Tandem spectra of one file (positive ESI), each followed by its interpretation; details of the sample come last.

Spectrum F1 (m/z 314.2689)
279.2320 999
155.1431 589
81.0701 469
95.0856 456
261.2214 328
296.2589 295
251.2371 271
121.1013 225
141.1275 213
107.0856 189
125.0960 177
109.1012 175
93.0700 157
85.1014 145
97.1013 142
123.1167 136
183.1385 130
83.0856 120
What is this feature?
The ion is C18H36NO3+. Estimated probability 1.00. RT 593 s.
Fragment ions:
  m/z 81.0701 C6H9+
  m/z 83.0856 C6H11+
  m/z 85.1014 C6H13+
  m/z 93.0700 C7H9+
  m/z 95.0856 C7H11+
  m/z 97.1013 C7H13+
  m/z 107.0856 C8H11+
  m/z 109.1012 C8H13+
  m/z 121.1013 C9H13+
  m/z 123.1167 C9H15+
  m/z 125.0960 C8H13O+
  m/z 141.1275 C9H17O+
  m/z 155.1431 C10H19O+
  m/z 183.1385 C11H19O2+
  m/z 251.2371 C17H31O+
  m/z 261.2214 C18H29O+
  m/z 279.2320 C18H31O2+
  m/z 296.2589 C18H34NO2+

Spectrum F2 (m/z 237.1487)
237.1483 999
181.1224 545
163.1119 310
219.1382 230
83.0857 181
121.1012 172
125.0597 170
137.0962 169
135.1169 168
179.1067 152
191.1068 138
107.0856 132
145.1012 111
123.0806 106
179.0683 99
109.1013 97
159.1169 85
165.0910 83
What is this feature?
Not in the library, but it fragments like Walleminone (C=C1CC(O)C(O)C(C)C(=O)CC2C1CC2(C)C) offset by -16.0313 = -CH4. 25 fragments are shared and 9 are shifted. That gives C14H20O3 ([M+H]+). Treat the relationship as a lead only. RT 594 s.
Fragment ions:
  m/z 83.0857 C6H11+
  m/z 107.0856 C8H11+
  m/z 109.1013 C8H13+
  m/z 121.1012 C9H13+
  m/z 125.0597 C7H9O2+
  m/z 135.1169 C10H15+
  m/z 137.0962 C9H13O+
  m/z 145.1012 C11H13+
  m/z 159.1169 C12H15+
  m/z 163.1119 C11H15O+
  m/z 165.0910 C10H13O2+
  m/z 179.1067 C11H15O2+
  m/z 181.1224 C11H17O2+
  m/z 219.1382 C14H19O2+
  m/z 237.1483 C14H21O3+ (precursor)

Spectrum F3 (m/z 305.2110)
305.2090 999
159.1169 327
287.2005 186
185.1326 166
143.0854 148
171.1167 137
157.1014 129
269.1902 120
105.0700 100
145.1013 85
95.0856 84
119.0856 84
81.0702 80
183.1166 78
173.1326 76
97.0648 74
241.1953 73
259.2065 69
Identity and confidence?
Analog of Damsin (C=C1C(=O)OC2C1CCC(C)C1CCC(=O)C12C); mass difference +56.0626, +C4H8. 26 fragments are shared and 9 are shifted. Ion C19H29O3+, neutral C19H28O3. Treat the relationship as a lead only. RT 595 s.
Fragment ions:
  m/z 81.0702 C6H9+
  m/z 95.0856 C7H11+
  m/z 97.0648 C6H9O+
  m/z 105.0700 C8H9+
  m/z 119.0856 C9H11+
  m/z 143.0854 C11H11+
  m/z 145.1013 C11H13+
  m/z 157.1014 C12H13+
  m/z 159.1169 C12H15+
  m/z 171.1167 C13H15+
  m/z 173.1326 C13H17+
  m/z 185.1326 C14H17+
  m/z 241.1953 C18H25+
  m/z 259.2065 C18H27O+
  m/z 269.1902 C19H25O+
  m/z 287.2005 C19H27O2+
  m/z 305.2090 C19H29O3+ (precursor)

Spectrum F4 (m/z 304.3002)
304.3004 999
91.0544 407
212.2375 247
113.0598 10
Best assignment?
The ion is C21H38N+. Class: Benzene and substituted derivatives. Estimated probability 1.00. RT 611 s.
Fragment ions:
  m/z 91.0544 C7H7+
  m/z 212.2375 C14H30N+
  m/z 304.3004 C21H38N+ (precursor)

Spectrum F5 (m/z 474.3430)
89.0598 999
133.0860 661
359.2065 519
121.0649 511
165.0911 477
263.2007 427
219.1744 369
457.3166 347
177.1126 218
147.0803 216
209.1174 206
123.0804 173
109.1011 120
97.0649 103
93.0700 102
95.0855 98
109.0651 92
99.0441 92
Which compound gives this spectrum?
Ion C25H48NO7+, likely [M+NH4]+ of C25H44O7; structure open. Class: Benzene and substituted derivatives. Estimated probability 0.98. RT 616 s.
Fragment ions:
  m/z 93.0700 C7H9+
  m/z 95.0855 C7H11+
  m/z 97.0649 C6H9O+
  m/z 99.0441 C5H7O2+
  m/z 109.0651 C7H9O+
  m/z 109.1011 C8H13+
  m/z 121.0649 C8H9O+
  m/z 147.0803 C10H11O+
  m/z 165.0911 C10H13O2+
  m/z 209.1174 C12H17O3+
  m/z 219.1744 C15H23O+
  m/z 359.2065 C18H31O7+
  m/z 457.3166 C25H45O7+

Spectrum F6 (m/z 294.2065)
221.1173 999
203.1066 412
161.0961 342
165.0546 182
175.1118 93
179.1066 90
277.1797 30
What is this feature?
The ion is C17H28NO3+. Class: Benzene and substituted derivatives. Estimated probability 1.00. RT 622 s.
Fragment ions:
  m/z 161.0961 C11H13O+
  m/z 165.0546 C9H9O3+
  m/z 175.1118 C12H15O+
  m/z 179.1066 C11H15O2+
  m/z 221.1173 C13H17O3+

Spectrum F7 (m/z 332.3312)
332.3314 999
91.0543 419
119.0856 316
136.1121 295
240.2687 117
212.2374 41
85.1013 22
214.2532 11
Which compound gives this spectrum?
The ion is C23H42N+. Class: Benzene and substituted derivatives. Estimated probability 1.00. RT 624 s.
Fragment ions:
  m/z 85.1013 C6H13+
  m/z 91.0543 C7H7+
  m/z 119.0856 C9H11+
  m/z 136.1121 C9H14N+
  m/z 212.2374 C14H30N+
  m/z 240.2687 C16H34N+
  m/z 332.3314 C23H42N+ (precursor)

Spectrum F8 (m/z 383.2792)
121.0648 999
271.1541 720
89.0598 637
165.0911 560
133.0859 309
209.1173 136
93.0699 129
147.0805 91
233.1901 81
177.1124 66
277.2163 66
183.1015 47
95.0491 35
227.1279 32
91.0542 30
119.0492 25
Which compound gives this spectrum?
The ion is C22H39O5+. Class: Benzene and substituted derivatives. Estimated probability 1.00. RT 626 s.
Fragment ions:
  m/z 93.0699 C7H9+
  m/z 121.0648 C8H9O+
  m/z 147.0805 C10H11O+
  m/z 165.0911 C10H13O2+
  m/z 183.1015 C10H15O3+
  m/z 209.1173 C12H17O3+
  m/z 233.1901 C16H25O+
  m/z 271.1541 C14H23O5+
  m/z 277.2163 C18H29O2+

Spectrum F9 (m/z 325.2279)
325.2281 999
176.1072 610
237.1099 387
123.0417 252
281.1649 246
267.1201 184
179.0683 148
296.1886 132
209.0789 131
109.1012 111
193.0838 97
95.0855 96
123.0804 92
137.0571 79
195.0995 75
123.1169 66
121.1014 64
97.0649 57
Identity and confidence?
The ion is C21H29N2O+. Class: Benzene and substituted derivatives. Estimated probability 0.96. RT 631 s.
Fragment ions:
  m/z 95.0855 C7H11+
  m/z 97.0649 C6H9O+
  m/z 109.1012 C8H13+
  m/z 121.1014 C9H13+
  m/z 123.1169 C9H15+
  m/z 176.1072 C11H14NO+
  m/z 281.1649 C18H21N2O+
  m/z 296.1886 C19H24N2O+•
  m/z 325.2281 C21H29N2O+ (precursor)

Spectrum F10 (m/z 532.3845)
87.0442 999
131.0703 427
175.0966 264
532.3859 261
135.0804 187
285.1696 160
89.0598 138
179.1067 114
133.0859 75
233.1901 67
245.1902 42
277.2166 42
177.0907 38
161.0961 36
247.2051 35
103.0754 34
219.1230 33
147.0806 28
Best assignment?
Ion C28H54NO8+, likely [M+NH4]+ of C28H50O8; structure open. Estimated probability 0.99. RT 648 s.
Fragment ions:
  m/z 87.0442 C4H7O2+
  m/z 131.0703 C6H11O3+
  m/z 135.0804 C9H11O+
  m/z 175.0966 C8H15O4+
  m/z 179.1067 C11H15O2+
  m/z 233.1901 C16H25O+
  m/z 245.1902 C17H25O+
  m/z 277.2166 C18H29O2+
  m/z 285.1696 C15H25O5+
  m/z 532.3859 C28H54NO8+ (precursor)

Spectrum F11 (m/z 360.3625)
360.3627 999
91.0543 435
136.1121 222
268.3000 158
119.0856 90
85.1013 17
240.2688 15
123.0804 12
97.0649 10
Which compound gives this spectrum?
The ion is C25H46N+. Estimated probability 1.00. RT 653 s.
Fragment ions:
  m/z 91.0543 C7H7+
  m/z 119.0856 C9H11+
  m/z 136.1121 C9H14N+
  m/z 268.3000 C18H38N+
  m/z 360.3627 C25H46N+ (precursor)

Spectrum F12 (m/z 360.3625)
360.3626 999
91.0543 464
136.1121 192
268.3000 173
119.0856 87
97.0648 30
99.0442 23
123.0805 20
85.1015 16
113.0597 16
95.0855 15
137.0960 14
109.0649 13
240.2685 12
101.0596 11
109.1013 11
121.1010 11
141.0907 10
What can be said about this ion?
The ion is C25H46N+. Estimated probability 1.00. RT 674 s.
Fragment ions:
  m/z 91.0543 C7H7+
  m/z 119.0856 C9H11+
  m/z 136.1121 C9H14N+
  m/z 268.3000 C18H38N+
  m/z 360.3626 C25H46N+ (precursor)

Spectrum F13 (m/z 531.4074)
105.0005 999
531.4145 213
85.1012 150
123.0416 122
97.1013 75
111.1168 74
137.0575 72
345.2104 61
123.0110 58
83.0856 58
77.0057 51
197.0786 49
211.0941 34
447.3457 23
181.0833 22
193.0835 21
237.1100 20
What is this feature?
Ion C30H59O5S+, likely [M+H]+ of C30H58O5S; structure open. Class: Carboxylic acids and derivatives. Estimated probability 0.94. RT 675 s.
Fragment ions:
  m/z 77.0057 C2H5OS+
  m/z 83.0856 C6H11+
  m/z 85.1012 C6H13+
  m/z 97.1013 C7H13+
  m/z 105.0005 C3H5O2S+
  m/z 111.1168 C8H15+
  m/z 123.0110 C3H7O3S+
  m/z 345.2104 C18H33O4S+
Chance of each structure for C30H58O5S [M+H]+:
  Didodecyl 3,3'-sulphinylbispropionate, CCCCCCCCCCCCOC(=O)CC[S+]([O-])CCC(=O)OCCCCCCCCCCCC (30%)
  CCCCCCCCCCCCOC(=O)CCSCCC(=O)OCCCCCCC(O)CCCCC (4%)
  CCCCCCCCCCCCOC(=O)CCSCC(O)C(=O)OCCCCCCCCCCCC (3%)
  CCCCCCCCCCCCOC(=O)CCSCCC(=O)OCCCCCCCCCCCCO (in silico) (3%)
  not listed (60%)

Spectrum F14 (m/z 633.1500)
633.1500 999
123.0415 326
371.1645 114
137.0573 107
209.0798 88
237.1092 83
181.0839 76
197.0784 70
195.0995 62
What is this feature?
Best formula C25H22F2N8O10 as [M+H]+; not identified further. RT 693 s.

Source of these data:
Source given for the study: environmental samples
Mass spectrometer: Q Exactive
Preparation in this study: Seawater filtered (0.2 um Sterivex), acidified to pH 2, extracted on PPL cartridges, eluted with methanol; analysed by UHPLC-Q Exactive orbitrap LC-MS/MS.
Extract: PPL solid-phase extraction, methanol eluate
Setting: dark incubation experiment
Material: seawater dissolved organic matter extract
Time: initial
Data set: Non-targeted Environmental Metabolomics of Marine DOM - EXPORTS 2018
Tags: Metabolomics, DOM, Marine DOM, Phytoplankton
